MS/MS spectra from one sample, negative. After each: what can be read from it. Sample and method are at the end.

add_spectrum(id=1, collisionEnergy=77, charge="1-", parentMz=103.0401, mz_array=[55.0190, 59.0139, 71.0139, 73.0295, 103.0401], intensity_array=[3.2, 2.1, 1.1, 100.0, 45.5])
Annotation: The ion is C4H7O3-. It comes off at 4.7 min.

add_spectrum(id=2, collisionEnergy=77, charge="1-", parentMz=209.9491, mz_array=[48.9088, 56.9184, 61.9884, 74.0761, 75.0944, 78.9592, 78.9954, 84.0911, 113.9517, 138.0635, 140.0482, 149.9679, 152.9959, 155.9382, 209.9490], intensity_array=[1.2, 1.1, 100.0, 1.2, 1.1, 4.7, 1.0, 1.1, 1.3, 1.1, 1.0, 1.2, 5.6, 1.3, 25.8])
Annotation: Unassigned. It comes off at 4.7 min.

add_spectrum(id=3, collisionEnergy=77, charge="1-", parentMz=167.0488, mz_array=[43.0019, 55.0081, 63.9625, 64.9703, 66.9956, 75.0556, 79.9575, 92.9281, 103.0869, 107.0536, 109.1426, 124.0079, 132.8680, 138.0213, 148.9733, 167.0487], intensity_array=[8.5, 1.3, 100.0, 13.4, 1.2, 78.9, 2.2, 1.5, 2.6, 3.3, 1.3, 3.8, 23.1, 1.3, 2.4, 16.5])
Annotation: Unassigned. It comes off at 4.7 min.

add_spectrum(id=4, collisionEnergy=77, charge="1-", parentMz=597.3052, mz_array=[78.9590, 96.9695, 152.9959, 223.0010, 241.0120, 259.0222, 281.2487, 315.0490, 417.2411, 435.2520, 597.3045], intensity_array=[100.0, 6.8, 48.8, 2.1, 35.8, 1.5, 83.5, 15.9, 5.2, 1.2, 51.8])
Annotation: Fragments: 315.0490 C9H16O10P-, 281.2487 C18H33O2-, 241.0120 C6H10O8P-, 152.9959 C3H6O5P-, 96.9695 H2O4P-, 78.9590 O3P-. Fragments are those of a lysophosphatidylinositol. Mass fits LPI 18:1, C27H51O12P, as [M-H]-. It comes off at 4.7 min.

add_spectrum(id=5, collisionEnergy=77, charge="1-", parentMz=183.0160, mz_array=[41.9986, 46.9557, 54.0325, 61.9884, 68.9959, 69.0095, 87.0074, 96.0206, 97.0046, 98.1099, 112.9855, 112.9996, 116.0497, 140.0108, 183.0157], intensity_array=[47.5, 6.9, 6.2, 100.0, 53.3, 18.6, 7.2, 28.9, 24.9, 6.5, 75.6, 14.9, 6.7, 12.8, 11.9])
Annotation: The ion is C5H3N4O4-. It comes off at 4.9 min.

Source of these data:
Species: Mus musculus
Acquired on: Thermo orbitrap exploris 240
Material: differentiated brown adipocytes
Treatment: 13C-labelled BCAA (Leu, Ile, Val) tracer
Genotype: control (empty vector)
Time: 24 h
This injection: chromatography: HILIC; ACQUITY UPLC BEH Amide (100 × 2.1mm, 1.7um); Cell
Title: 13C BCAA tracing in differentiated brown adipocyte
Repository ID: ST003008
